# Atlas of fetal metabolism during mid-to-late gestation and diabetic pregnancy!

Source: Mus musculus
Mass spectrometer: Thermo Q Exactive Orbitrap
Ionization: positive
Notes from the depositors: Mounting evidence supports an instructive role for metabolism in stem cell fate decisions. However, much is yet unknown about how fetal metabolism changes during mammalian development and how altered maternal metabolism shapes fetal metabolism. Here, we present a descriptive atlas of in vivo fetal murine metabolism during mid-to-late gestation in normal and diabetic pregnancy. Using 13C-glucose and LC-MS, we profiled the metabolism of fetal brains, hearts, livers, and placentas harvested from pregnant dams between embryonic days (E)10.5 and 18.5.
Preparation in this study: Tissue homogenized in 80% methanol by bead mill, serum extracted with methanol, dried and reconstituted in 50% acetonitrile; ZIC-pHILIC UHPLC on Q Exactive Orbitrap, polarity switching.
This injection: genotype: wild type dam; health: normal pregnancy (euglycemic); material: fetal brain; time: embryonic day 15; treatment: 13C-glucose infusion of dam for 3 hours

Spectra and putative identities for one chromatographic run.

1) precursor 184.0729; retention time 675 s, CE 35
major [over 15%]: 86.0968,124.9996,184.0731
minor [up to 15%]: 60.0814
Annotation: Best structure, with high confidence: Phosphocholine, C[N+](C)(C)CCOP(=O)([O-])O (C5H15NO4P, [M]+).
Ranked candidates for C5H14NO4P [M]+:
- Phosphocholine, C[N+](C)(C)CCOP(=O)([O-])O: 0.96
- other: 0.04
Peak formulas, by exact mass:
- 60.0814 C3H10N+ protonated trimethylamine
- 86.0968 C5H12N+ loss of H3PO4
- 124.9996 C2H6O4P+ loss of C3H9N
- 184.0731 C5H15NO4P+ (precursor)

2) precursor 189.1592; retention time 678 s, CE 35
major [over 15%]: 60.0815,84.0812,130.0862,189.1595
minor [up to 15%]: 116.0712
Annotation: Composition C9H21N2O2+; not identified further.
Peak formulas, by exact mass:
- 60.0815 C3H10N+
- 84.0812 C5H10N+
- 116.0712 C5H10NO2+ loss of C4H11N
- 130.0862 C6H12NO2+ loss of C3H9N
- 189.1595 C9H21N2O2+ (precursor)

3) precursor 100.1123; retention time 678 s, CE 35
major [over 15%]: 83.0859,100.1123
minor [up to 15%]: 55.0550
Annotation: Composition C6H14N+; not identified further.
Peak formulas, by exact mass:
- 55.0550 C4H7+ loss of C2H7N
- 83.0859 C6H11+ loss of NH3
- 100.1123 C6H14N+ (precursor)

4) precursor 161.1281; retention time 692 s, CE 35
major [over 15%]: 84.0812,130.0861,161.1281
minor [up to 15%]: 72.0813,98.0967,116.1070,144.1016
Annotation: Level 2: N-Methyllysine | C7H16N2O2 | [M+H]+ | CNCCCCC(N)C(=O)O.
Peak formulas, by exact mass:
- 84.0812 C5H10N+ loss of C2H7NO2
- 98.0967 C6H12N+ loss of CH5NO2
- 116.1070 C6H14NO+ loss of CH3NO
- 130.0861 C6H12NO2+ loss of CH5N
- 144.1016 C7H14NO2+ loss of NH3
- 161.1281 C7H17N2O2+ (precursor)

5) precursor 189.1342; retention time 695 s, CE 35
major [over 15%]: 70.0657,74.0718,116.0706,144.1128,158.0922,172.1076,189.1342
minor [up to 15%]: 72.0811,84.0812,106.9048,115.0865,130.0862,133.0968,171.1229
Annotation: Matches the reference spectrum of Targinine. Formula C7H16N4O2, ion [M+H]+, structure CNC(=N)NCCCC(N)C(=O)O. Regioisomers cannot be ruled out by MS2.
Peak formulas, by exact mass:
- 70.0657 C4H8N+
- 72.0811 C4H10N+
- 115.0865 C5H11N2O+ loss of C2H6N2O
- 116.0706 C5H10NO2+ loss of C2H7N3
- 133.0968 C5H13N2O2+ loss of C2H4N2
- 144.1128 C6H14N3O+ loss of CH3NO
- 158.0922 C6H12N3O2+ loss of CH5N
- 172.1076 C7H14N3O2+ loss of NH3
- 189.1342 C7H17N4O2+ (precursor)

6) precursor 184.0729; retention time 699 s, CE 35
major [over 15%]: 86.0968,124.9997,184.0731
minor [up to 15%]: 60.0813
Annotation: Best structure, with high confidence: Phosphocholine, C[N+](C)(C)CCOP(=O)([O-])O (C5H15NO4P, [M]+).
Ranked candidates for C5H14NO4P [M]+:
- Phosphocholine, C[N+](C)(C)CCOP(=O)([O-])O: 0.96
- other: 0.04
Peak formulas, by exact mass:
- 60.0813 C3H10N+ protonated trimethylamine
- 86.0968 C5H12N+ loss of H3PO4
- 124.9997 C2H6O4P+ loss of C3H9N
- 184.0731 C5H15NO4P+ (precursor)

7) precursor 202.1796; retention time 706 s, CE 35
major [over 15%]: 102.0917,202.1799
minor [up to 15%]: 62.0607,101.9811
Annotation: Composition C11H24NO2+; not identified further.
Ranked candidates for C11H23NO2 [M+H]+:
- 4-Hydroxy-1-(2-hydroxyethyl)-2,2,6,6-tetramethylpiperidine, CC1(C)CC(O)CC(C)(C)N1CCO: 0.23
- other: 0.77
Peak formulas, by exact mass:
- 62.0607 C2H8NO+
- 102.0917 C5H12NO+
- 202.1799 C11H24NO2+ (precursor)

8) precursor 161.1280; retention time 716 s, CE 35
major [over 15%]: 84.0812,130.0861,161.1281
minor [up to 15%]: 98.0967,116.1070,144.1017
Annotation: Level 2: N-Methyllysine | C7H16N2O2 | [M+H]+ | C(CCCC(N)C(=O)O)NC.
Peak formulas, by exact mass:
- 84.0812 C5H10N+ loss of C2H7NO2
- 98.0967 C6H12N+ loss of CH5NO2
- 116.1070 C6H14NO+ loss of CH3NO
- 130.0861 C6H12NO2+ loss of CH5N
- 144.1017 C7H14NO2+ loss of NH3
- 161.1281 C7H17N2O2+ (precursor)

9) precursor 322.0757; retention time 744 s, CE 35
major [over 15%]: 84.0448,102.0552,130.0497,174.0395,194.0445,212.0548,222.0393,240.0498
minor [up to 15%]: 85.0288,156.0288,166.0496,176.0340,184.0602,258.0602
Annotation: Ion C11H16NO10+, likely [M+H]+ of C11H15NO10; structure open.
Ranked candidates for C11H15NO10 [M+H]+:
- O=C(O)CCC(NC(=O)CC(O)(CC(=O)O)C(=O)O)C(=O)O: 0.30
- O=C(O)CCC(NC(=O)C(O)(CC(=O)O)CC(=O)O)C(=O)O: 0.23
- NC(CCC(=O)O)C(=O)OC(CC(=O)O)(CC(=O)O)C(=O)O: 0.05
- other: 0.42
Peak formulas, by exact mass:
- 84.0448 C4H6NO+
- 85.0288 C4H5O2+
- 102.0552 C4H8NO2+
- 130.0497 C5H8NO3+
- 156.0288 C6H6NO4+
- 166.0496 C8H8NO3+
- 174.0395 C6H8NO5+
- 176.0340 C9H6NO3+
- 184.0602 C8H10NO4+
- 194.0445 C9H8NO4+
- 212.0548 C9H10NO5+
- 222.0393 C10H8NO5+
- 240.0498 C10H10NO6+ loss of CH6O4
- 258.0602 C10H12NO7+ loss of CH2O2 + H2O

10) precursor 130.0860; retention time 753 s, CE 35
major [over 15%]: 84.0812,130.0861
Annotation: Ion C6H12NO2+, likely [M+H]+ of C6H11NO2; structure open.
Ranked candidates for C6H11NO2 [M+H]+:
- Pipecolic acid, O=C(O)C1CCCCN1: 0.10
- cycloleucine, NC1(C(=O)O)CCCC1: 0.05
- other: 0.85
Peak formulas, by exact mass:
- 84.0812 C5H10N+ loss of CH2O2
- 130.0861 C6H12NO2+ (precursor)

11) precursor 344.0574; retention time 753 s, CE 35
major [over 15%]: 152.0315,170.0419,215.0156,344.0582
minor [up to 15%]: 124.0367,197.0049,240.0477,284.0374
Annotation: Composition C11H15NNaO10+; not identified further. Likely class: Carboxylic acids and derivatives.
Peak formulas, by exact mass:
- 124.0367 C4H7NNaO2+
- 152.0315 C5H7NNaO3+
- 170.0419 C5H9NNaO4+
- 197.0049 C6H6NaO6+
- 215.0156 C6H8NaO7+
- 240.0477 C8H11NNaO6+
- 284.0374 C9H11NNaO8+ loss of C2H4O2
- 344.0582 C11H15NNaO10+ (precursor)

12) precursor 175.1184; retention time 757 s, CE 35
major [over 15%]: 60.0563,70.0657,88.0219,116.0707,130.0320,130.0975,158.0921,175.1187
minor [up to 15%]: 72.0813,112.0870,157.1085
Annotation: Level 2: Arginine | C6H14N4O2 | [M+H]+ | C(CCC(N)C(=O)O)NC(=N)N No standard was run, so an isomer is possible.
Peak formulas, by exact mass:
- 70.0657 C4H8N+
- 72.0813 C4H10N+
- 112.0870 C5H10N3+ loss of CH5NO2
- 116.0707 C5H10NO2+ loss of CH5N3
- 130.0975 C5H12N3O+ loss of CH3NO
- 157.1085 C6H13N4O+ loss of H2O
- 158.0921 C6H12N3O2+ loss of NH3
- 175.1187 C6H15N4O2+ (precursor)
